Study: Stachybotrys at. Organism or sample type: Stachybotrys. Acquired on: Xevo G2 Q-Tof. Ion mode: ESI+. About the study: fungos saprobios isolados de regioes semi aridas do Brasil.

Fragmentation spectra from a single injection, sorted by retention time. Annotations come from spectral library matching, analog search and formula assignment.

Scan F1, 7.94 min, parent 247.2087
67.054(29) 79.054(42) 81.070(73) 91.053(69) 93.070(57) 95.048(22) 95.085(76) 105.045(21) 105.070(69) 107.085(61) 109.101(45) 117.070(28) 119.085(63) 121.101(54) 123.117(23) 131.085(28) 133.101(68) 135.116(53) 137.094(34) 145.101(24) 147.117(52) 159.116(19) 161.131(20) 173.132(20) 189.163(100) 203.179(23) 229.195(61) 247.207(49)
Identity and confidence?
Ion formula C17H27O+; adduct and structure open.
Peaks:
247.207 = C17H27O+ precursor
229.195 = C17H25+ (loss of H2O)
203.179 = C15H23+ (loss of C2H4O)
189.163 = C14H21+ (loss of C3H6O)
173.132 = C13H17+ (loss of C4H10O)
161.131 = C12H17+ (loss of C5H10O)
159.116 = C12H15+ (loss of C5H12O)
147.117 = C11H15+ (loss of C6H12O)
145.101 = C11H13+ (loss of C6H14O)
135.116 = C10H15+ (loss of C7H12O)
133.101 = C10H13+ (loss of C7H14O)
131.085 = C10H11+ (loss of C7H16O)
123.117 = C9H15+ (loss of C8H12O)
121.101 = C9H13+ (loss of C8H14O)
119.085 = C9H11+ (loss of C8H16O)
117.070 = C9H9+ (loss of C8H18O)
109.101 = C8H13+ (loss of C9H14O)
107.085 = C8H11+ (loss of C9H16O)
105.070 = C8H9+ (loss of C9H18O)
95.085 = C7H11+ (loss of C10H16O)
95.048 = C6H7O+ (loss of C11H20)
93.070 = C7H9+ (loss of C10H18O)
91.053 = C7H7+ (loss of C10H20O)
81.070 = C6H9+ (loss of C11H18O)
79.054 = C6H7+ (loss of C11H20O)
67.054 = C5H7+ (loss of C12H20O)

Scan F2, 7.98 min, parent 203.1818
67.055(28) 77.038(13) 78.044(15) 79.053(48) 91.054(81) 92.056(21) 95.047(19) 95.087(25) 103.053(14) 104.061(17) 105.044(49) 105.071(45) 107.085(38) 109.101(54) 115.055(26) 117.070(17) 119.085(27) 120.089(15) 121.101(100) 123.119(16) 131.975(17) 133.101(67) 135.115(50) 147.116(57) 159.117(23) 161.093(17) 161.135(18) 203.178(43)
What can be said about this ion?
Ion formula C15H23+; adduct and structure open.
Peaks:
203.178 = C15H23+ precursor
159.117 = C12H15+ (loss of C3H8)
147.116 = C11H15+ (loss of C4H8)
133.101 = C10H13+ (loss of C5H10)
121.101 = C9H13+ (loss of C6H10)
119.085 = C9H11+ (loss of C6H12)
117.070 = C9H9+ (loss of C6H14)
109.101 = C8H13+ (loss of C7H10)
107.085 = C8H11+ (loss of C7H12)
103.053 = C8H7+ (loss of C7H16)
91.054 = C7H7+ (loss of C8H16)
77.038 = C6H5+ (loss of C9H18)
67.055 = C5H7+ (loss of C10H16)

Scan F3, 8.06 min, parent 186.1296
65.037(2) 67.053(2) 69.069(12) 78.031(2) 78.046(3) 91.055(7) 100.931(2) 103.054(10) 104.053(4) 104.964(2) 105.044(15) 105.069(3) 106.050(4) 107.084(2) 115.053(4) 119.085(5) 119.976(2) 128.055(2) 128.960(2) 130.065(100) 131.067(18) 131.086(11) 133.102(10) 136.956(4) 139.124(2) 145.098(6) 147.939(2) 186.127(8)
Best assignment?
Ion C13H16N+, likely [M+H]+ of C13H15N; structure open. Likely class: Indoles and derivatives.
Possible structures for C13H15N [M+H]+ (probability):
3-prenylindole, CC(C)=CCc1c[nH]c2ccccc12: 0.09
3-(2-methylbut-3-enyl)-1H-indole, C=CC(C)Cc1c[nH]c2ccccc12: 0.03
none of these: 0.88
Peaks:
186.127 = C13H16N+ precursor
133.102 = C10H13+ (loss of C3H3N)
131.086 = C10H11+ (loss of C3H5N)
130.065 = C9H8N+ (loss of C4H8)
119.085 = C9H11+ (loss of C4H5N)
103.054 = C8H7+ (loss of C5H9N)
91.055 = C7H7+ (loss of C6H9N)
69.069 = C5H9+ (loss of C8H7N)

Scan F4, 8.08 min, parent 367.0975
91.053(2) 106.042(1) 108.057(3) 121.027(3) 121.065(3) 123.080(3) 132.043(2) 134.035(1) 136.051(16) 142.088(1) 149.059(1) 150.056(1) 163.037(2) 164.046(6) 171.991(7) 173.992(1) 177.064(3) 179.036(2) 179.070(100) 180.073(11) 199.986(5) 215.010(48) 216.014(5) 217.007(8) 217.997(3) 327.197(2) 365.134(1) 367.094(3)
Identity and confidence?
Ion C18H20ClO6+, likely [M+H]+ of C18H19ClO6; structure open. Likely class: Benzene and substituted derivatives.
Possible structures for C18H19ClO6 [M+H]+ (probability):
COc1cc(C)c(C(=O)c2c(OC)cc(OC)c(Cl)c2O)c(OC)c1 (in silico): 0.13
none of these: 0.87
Peaks:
367.094 = C18H20ClO6+ precursor
215.010 = C9H8ClO4+ (loss of C9H12O2)
179.070 = C10H11O3+ (loss of C8H9ClO3)
136.051 = C8H8O2+•

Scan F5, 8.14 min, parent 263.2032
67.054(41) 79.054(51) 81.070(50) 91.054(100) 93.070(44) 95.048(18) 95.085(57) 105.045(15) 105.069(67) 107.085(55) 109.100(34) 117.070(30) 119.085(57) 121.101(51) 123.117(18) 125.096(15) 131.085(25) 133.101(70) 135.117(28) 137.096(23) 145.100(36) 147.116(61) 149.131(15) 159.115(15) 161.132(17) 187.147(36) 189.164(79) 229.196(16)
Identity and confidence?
Ion formula C17H27O2+; adduct and structure open.
Peaks:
189.164 = C14H21+ (loss of C3H6O2)
187.147 = C14H19+ (loss of C3H8O2)
161.132 = C12H17+ (loss of C5H10O2)
149.131 = C11H17+ (loss of C6H10O2)
147.116 = C11H15+ (loss of C6H12O2)
145.100 = C11H13+ (loss of C6H14O2)
137.096 = C9H13O+ (loss of C8H14O)
135.117 = C10H15+ (loss of C7H12O2)
133.101 = C10H13+ (loss of C7H14O2)
131.085 = C10H11+ (loss of C7H16O2)
125.096 = C8H13O+ (loss of C9H14O)
123.117 = C9H15+ (loss of C8H12O2)
121.101 = C9H13+ (loss of C8H14O2)
119.085 = C9H11+ (loss of C8H16O2)
117.070 = C9H9+ (loss of C8H18O2)
109.100 = C8H13+ (loss of C9H14O2)
107.085 = C8H11+ (loss of C9H16O2)
105.069 = C8H9+ (loss of C9H18O2)
95.085 = C7H11+ (loss of C10H16O2)
95.048 = C6H7O+ (loss of C11H20O)
93.070 = C7H9+ (loss of C10H18O2)
91.054 = C7H7+ (loss of C10H20O2)
81.070 = C6H9+ (loss of C11H18O2)
79.054 = C6H7+ (loss of C11H20O2)
67.054 = C5H7+ (loss of C12H20O2)

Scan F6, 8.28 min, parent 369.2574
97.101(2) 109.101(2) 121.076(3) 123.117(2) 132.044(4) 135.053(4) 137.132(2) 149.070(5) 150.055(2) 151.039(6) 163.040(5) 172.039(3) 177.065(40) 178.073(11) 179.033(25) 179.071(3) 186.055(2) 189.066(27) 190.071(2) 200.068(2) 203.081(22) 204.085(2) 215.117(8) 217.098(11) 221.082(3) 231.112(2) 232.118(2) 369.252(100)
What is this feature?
Ion C23H33N2O2+, likely [M+H]+ of C23H32N2O2; structure open.
Peaks:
369.252 = C23H33N2O2+ precursor
231.112 = C13H15N2O2+ (loss of C10H18)
217.098 = C12H13N2O2+ (loss of C11H20)
215.117 = C13H15N2O+ (loss of C10H18O)
203.081 = C11H11N2O2+ (loss of C12H22)
189.066 = C10H9N2O2+ (loss of C13H24)
186.055 = C11H8NO2+ (loss of C12H25N)
178.073 = C9H10N2O2+•
177.065 = C9H9N2O2+ (loss of C14H24)
172.039 = C10H6NO2+ (loss of C13H27N)
150.055 = C8H8NO2+
149.070 = C8H9N2O+
137.132 = C10H17+
132.044 = C8H6NO+
123.117 = C9H15+
121.076 = C7H9N2+
109.101 = C8H13+
97.101 = C7H13+

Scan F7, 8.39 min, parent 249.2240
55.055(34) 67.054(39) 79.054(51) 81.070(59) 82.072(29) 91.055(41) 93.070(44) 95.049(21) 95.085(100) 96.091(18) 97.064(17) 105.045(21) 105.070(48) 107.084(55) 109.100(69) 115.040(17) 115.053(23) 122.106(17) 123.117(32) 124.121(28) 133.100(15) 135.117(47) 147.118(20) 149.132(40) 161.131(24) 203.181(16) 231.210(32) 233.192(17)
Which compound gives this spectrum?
Ion formula C17H29O+; adduct and structure open.
Peaks:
231.210 = C17H27+ (loss of H2O)
149.132 = C11H17+ (loss of C6H12O)
135.117 = C10H15+ (loss of C7H14O)
133.100 = C10H13+ (loss of C7H16O)
123.117 = C9H15+ (loss of C8H14O)
109.100 = C8H13+ (loss of C9H16O)
107.084 = C8H11+ (loss of C9H18O)
105.070 = C8H9+ (loss of C9H20O)
97.064 = C6H9O+ (loss of C11H20)
95.085 = C7H11+ (loss of C10H18O)
95.049 = C6H7O+ (loss of C11H22)
93.070 = C7H9+ (loss of C10H20O)
91.055 = C7H7+ (loss of C10H22O)
81.070 = C6H9+ (loss of C11H20O)
79.054 = C6H7+ (loss of C11H22O)
67.054 = C5H7+ (loss of C12H22O)
55.055 = C4H7+ (loss of C13H22O)

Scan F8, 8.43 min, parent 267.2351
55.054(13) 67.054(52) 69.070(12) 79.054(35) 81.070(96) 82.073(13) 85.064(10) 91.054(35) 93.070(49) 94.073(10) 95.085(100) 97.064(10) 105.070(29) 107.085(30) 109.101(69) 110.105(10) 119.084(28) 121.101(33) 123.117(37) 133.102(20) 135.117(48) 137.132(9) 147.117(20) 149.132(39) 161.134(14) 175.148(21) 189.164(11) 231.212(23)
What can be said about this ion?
Ion formula C17H31O2+; adduct and structure open.
Peaks:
189.164 = C14H21+ (loss of C3H10O2)
149.132 = C11H17+ (loss of C6H14O2)
137.132 = C10H17+ (loss of C7H14O2)
135.117 = C10H15+ (loss of C7H16O2)
123.117 = C9H15+ (loss of C8H16O2)
121.101 = C9H13+ (loss of C8H18O2)
119.084 = C9H11+ (loss of C8H20O2)
109.101 = C8H13+ (loss of C9H18O2)
107.085 = C8H11+ (loss of C9H20O2)
105.070 = C8H9+ (loss of C9H22O2)
97.064 = C6H9O+ (loss of C11H22O)
95.085 = C7H11+ (loss of C10H20O2)
93.070 = C7H9+ (loss of C10H22O2)
91.054 = C7H7+ (loss of C10H24O2)
85.064 = C5H9O+ (loss of C12H22O)
81.070 = C6H9+ (loss of C11H22O2)
79.054 = C6H7+ (loss of C11H24O2)
69.070 = C5H9+ (loss of C12H22O2)
67.054 = C5H7+
55.054 = C4H7+

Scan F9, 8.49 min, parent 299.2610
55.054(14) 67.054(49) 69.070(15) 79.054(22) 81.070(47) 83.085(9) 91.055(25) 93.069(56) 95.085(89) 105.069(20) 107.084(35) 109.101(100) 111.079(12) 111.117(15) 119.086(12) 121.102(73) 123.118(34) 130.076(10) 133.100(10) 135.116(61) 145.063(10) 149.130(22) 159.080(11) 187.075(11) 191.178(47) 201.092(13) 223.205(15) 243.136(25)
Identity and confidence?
Ion formula C18H35O3+; adduct and structure open.
Peaks:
223.205 = C15H27O+ (loss of C3H8O2)
135.116 = C10H15+ (loss of C8H20O3)
133.100 = C10H13+ (loss of C8H22O3)
123.118 = C9H15+ (loss of C9H20O3)
121.102 = C9H13+ (loss of C9H22O3)
111.117 = C8H15+ (loss of C10H20O3)
111.079 = C7H11O+ (loss of C11H24O2)
109.101 = C8H13+ (loss of C10H22O3)
107.084 = C8H11+ (loss of C10H24O3)
105.069 = C8H9+ (loss of C10H26O3)
95.085 = C7H11+
93.069 = C7H9+
91.055 = C7H7+
83.085 = C6H11+
81.070 = C6H9+
79.054 = C6H7+
69.070 = C5H9+
67.054 = C5H7+
55.054 = C4H7+

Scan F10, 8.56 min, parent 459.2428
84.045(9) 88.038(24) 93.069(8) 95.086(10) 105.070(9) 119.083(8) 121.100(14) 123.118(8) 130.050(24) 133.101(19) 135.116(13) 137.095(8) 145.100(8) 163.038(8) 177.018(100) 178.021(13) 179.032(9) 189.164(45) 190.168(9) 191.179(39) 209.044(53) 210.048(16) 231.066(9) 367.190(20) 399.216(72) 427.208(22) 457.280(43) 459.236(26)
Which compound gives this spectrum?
Ion formula C26H35O7+; adduct and structure open.
Peaks:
459.236 = C26H35O7+ precursor
427.208 = C25H31O6+ (loss of CH4O)
399.216 = C24H31O5+ (loss of C2H4O2)
367.190 = C23H27O4+ (loss of C3H8O3)
231.066 = C13H11O4+
209.044 = C10H9O5+
191.179 = C14H23+
189.164 = C14H21+
179.032 = C9H7O4+
177.018 = C9H5O4+
163.038 = C9H7O3+
137.095 = C9H13O+
135.116 = C10H15+
133.101 = C10H13+
123.118 = C9H15+
121.100 = C9H13+
105.070 = C8H9+
95.086 = C7H11+
93.069 = C7H9+

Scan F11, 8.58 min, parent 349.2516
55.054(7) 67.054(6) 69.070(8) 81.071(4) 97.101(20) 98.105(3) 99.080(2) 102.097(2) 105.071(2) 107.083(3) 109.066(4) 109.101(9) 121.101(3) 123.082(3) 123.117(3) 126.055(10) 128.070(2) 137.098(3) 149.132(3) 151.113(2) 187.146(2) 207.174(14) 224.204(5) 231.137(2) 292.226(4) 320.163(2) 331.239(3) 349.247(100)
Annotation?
Ion formula probably C20H33N2O3+.
Peaks:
349.247 = C20H33N2O3+ precursor
331.239 = C20H31N2O2+ (loss of H2O)
292.226 = C18H30NO2+ (loss of C2H3NO)
231.137 = C15H19O2+ (loss of C5H14N2O)
207.174 = C14H23O+ (loss of C6H10N2O2)
149.132 = C11H17+
128.070 = C6H10NO2+
126.055 = C6H8NO2+
123.117 = C9H15+
121.101 = C9H13+
109.101 = C8H13+
109.066 = C7H9O+
99.080 = C6H11O+
97.101 = C7H13+
69.070 = C5H9+
67.054 = C5H7+
55.054 = C4H7+

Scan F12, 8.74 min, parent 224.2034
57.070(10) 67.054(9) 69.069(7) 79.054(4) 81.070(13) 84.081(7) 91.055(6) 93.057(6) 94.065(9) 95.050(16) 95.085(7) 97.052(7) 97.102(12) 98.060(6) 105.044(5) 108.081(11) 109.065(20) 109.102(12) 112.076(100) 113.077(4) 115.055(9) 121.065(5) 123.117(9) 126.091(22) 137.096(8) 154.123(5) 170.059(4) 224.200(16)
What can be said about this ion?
Ion C14H26NO+, likely [M+H]+ of C14H25NO; structure open.
Peaks:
224.200 = C14H26NO+ precursor
154.123 = C9H16NO+ (loss of C5H10)
137.096 = C9H13O+ (loss of C5H13N)
126.091 = C7H12NO+ (loss of C7H14)
123.117 = C9H15+ (loss of C5H11NO)
121.065 = C8H9O+ (loss of C6H17N)
112.076 = C6H10NO+ (loss of C8H16)
109.065 = C7H9O+ (loss of C7H17N)
108.081 = C7H10N+ (loss of C7H16O)
98.060 = C5H8NO+ (loss of C9H18)
97.102 = C7H13+ (loss of C7H13NO)
95.085 = C7H11+ (loss of C7H15NO)
95.050 = C6H7O+ (loss of C8H19N)
94.065 = C6H8N+ (loss of C8H18O)
91.055 = C7H7+ (loss of C7H19NO)
84.081 = C5H10N+ (loss of C9H16O)
81.070 = C6H9+ (loss of C8H17NO)
79.054 = C6H7+ (loss of C8H19NO)
69.069 = C5H9+ (loss of C9H17NO)
67.054 = C5H7+ (loss of C9H19NO)
57.070 = C4H9+ (loss of C10H17NO)

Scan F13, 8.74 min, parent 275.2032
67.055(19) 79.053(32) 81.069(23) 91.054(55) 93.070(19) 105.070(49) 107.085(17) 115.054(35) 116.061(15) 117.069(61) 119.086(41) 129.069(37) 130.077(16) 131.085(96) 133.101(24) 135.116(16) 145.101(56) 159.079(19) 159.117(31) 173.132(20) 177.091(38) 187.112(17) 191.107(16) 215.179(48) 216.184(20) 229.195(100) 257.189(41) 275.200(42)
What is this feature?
Ion formula C18H27O2+; adduct and structure open.
Peaks:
275.200 = C18H27O2+ precursor
257.189 = C18H25O+ (loss of H2O)
229.195 = C17H25+ (loss of CH2O2)
215.179 = C16H23+ (loss of C2H4O2)
191.107 = C12H15O2+ (loss of C6H12)
187.112 = C13H15O+ (loss of C5H12O)
177.091 = C11H13O2+ (loss of C7H14)
173.132 = C13H17+ (loss of C5H10O2)
159.117 = C12H15+ (loss of C6H12O2)
145.101 = C11H13+ (loss of C7H14O2)
135.116 = C10H15+ (loss of C8H12O2)
133.101 = C10H13+ (loss of C8H14O2)
131.085 = C10H11+ (loss of C8H16O2)
130.077 = C10H10+•
129.069 = C10H9+ (loss of C8H18O2)
119.086 = C9H11+ (loss of C9H16O2)
117.069 = C9H9+ (loss of C9H18O2)
116.061 = C9H8+•
115.054 = C9H7+ (loss of C9H20O2)
107.085 = C8H11+ (loss of C10H16O2)
105.070 = C8H9+ (loss of C10H18O2)
93.070 = C7H9+ (loss of C11H18O2)
91.054 = C7H7+ (loss of C11H20O2)
81.069 = C6H9+ (loss of C12H18O2)
79.053 = C6H7+ (loss of C12H20O2)

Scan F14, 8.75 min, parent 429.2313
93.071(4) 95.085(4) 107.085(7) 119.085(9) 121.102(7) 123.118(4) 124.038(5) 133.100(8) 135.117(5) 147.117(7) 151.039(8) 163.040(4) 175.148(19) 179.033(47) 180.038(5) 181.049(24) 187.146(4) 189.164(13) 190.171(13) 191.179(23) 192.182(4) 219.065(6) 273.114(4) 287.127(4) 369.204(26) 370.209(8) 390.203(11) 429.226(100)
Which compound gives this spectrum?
C25H32O6, [M+H]+: CC(=O)OC1CCC2(C)C(CCC(C)C23Cc2c(O)cc4c(c2O3)COC4=O)C1(C)C or an isomer (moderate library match).
Peaks:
429.226 = C25H33O6+ precursor
369.204 = C23H29O4+ (loss of C2H4O2)
191.179 = C14H23+
190.171 = C14H22+•
189.164 = C14H21+
181.049 = C9H9O4+
179.033 = C9H7O4+
175.148 = C13H19+
151.039 = C8H7O3+
147.117 = C11H15+
135.117 = C10H15+
133.100 = C10H13+
121.102 = C9H13+
119.085 = C9H11+
107.085 = C8H11+
95.085 = C7H11+
93.071 = C7H9+

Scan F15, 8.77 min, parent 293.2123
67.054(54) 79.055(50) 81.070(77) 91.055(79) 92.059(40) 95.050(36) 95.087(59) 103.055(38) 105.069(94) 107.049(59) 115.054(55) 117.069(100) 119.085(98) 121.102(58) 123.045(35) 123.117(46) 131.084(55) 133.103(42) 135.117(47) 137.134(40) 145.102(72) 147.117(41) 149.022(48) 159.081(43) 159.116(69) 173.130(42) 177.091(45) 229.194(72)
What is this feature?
Ion formula probably C18H29O3+.
Peaks:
229.194 = C17H25+ (loss of CH2O2 + H2O)
177.091 = C11H13O2+ (loss of C7H16O)
159.116 = C12H15+ (loss of C6H14O3)
159.081 = C11H11O+ (loss of C7H18O2)
147.117 = C11H15+ (loss of C7H14O3)
145.102 = C11H13+ (loss of C7H16O3)
135.117 = C10H15+ (loss of C8H14O3)
131.084 = C10H11+ (loss of C8H18O3)
123.117 = C9H15+ (loss of C9H14O3)
123.045 = C7H7O2+ (loss of C11H22O)
119.085 = C9H11+ (loss of C9H18O3)
117.069 = C9H9+ (loss of C9H20O3)
115.054 = C9H7+ (loss of C9H22O3)
107.049 = C7H7O+ (loss of C11H22O2)
105.069 = C8H9+ (loss of C10H20O3)
95.050 = C6H7O+ (loss of C12H22O2)
91.055 = C7H7+
81.070 = C6H9+
79.055 = C6H7+
67.054 = C5H7+

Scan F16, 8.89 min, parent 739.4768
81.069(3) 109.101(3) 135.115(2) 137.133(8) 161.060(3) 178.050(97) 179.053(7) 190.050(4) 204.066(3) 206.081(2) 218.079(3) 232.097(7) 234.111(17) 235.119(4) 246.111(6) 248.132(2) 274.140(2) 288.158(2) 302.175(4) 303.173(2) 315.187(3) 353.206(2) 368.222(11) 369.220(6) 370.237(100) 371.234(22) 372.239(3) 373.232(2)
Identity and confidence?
Ion formula C46H63N2O6+; adduct and structure open.
Possible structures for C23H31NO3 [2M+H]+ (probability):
Chartarutine B, CC(C)=CCCC(C)=CCCC(C)=CCc1c(O)cc2c(c1O)CNC2=O: 0.30
none of these: 0.70
Peaks:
370.237 = C23H32NO3+
369.220 = C27H29O+
368.222 = C23H30NO3+
302.175 = C18H24NO3+
246.111 = C14H16NO3+
234.111 = C13H16NO3+
232.097 = C13H14NO3+
190.050 = C10H8NO3+
178.050 = C9H8NO3+
137.133 = C10H17+

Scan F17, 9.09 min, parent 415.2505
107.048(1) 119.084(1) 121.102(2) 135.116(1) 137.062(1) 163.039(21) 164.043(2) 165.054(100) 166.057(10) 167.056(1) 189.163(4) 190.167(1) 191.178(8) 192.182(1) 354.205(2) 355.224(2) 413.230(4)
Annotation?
Ion C25H35O5+, likely [M+H]+ of C25H34O5; structure open.
Peaks:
191.178 = C14H23+
189.163 = C14H21+
165.054 = C9H9O3+
163.039 = C9H7O3+

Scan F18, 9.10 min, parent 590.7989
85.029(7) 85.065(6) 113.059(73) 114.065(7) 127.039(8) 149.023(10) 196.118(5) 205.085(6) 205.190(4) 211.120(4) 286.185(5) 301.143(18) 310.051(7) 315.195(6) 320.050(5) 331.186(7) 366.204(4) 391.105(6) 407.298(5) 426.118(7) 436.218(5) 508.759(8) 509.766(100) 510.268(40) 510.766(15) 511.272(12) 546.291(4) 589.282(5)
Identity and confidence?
No annotation.

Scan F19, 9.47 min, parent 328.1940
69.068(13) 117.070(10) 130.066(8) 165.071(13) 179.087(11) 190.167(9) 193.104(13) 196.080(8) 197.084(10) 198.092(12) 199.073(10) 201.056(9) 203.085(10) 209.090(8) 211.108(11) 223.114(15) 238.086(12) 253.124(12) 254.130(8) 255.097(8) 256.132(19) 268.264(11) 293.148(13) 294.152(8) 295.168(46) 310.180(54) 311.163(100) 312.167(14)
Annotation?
Ion formula C20H26NO3+; adduct and structure open.
Peaks:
311.163 = C20H23O3+ (loss of NH3)
310.180 = C20H24NO2+ (loss of H2O)
256.132 = C16H18NO2+ (loss of C4H8O)
198.092 = C13H12NO+ (loss of C7H14O2)
130.066 = C9H8N+ (loss of C11H18O3)
117.070 = C9H9+

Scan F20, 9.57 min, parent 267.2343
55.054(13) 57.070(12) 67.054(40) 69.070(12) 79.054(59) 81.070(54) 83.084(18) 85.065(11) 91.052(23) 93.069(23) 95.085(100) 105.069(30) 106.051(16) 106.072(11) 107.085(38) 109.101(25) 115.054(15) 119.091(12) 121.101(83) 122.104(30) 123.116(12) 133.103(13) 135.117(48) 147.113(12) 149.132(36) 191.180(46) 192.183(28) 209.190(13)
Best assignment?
Ion C17H31O2+, likely [M+H]+ of C17H30O2; structure open.
Possible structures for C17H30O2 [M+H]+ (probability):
CC(=O)CC1C(C)(O)CCC2C(C)(C)CCCC21C: 0.19
CC1(O)CC2C(C)(CCC3C(C)(C)CCCC32C)O1: 0.03
none of these: 0.78
Peaks:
209.190 = C14H25O+ (loss of C3H6O)
191.180 = C14H23+ (loss of C3H8O2)
149.132 = C11H17+ (loss of C6H14O2)
135.117 = C10H15+ (loss of C7H16O2)
123.116 = C9H15+ (loss of C8H16O2)
121.101 = C9H13+ (loss of C8H18O2)
109.101 = C8H13+ (loss of C9H18O2)
107.085 = C8H11+ (loss of C9H20O2)
105.069 = C8H9+ (loss of C9H22O2)
95.085 = C7H11+ (loss of C10H20O2)
93.069 = C7H9+ (loss of C10H22O2)
85.065 = C5H9O+ (loss of C12H22O)
83.084 = C6H11+ (loss of C11H20O2)
81.070 = C6H9+ (loss of C11H22O2)
79.054 = C6H7+ (loss of C11H24O2)
69.070 = C5H9+ (loss of C12H22O2)
67.054 = C5H7+
57.070 = C4H9+
55.054 = C4H7+
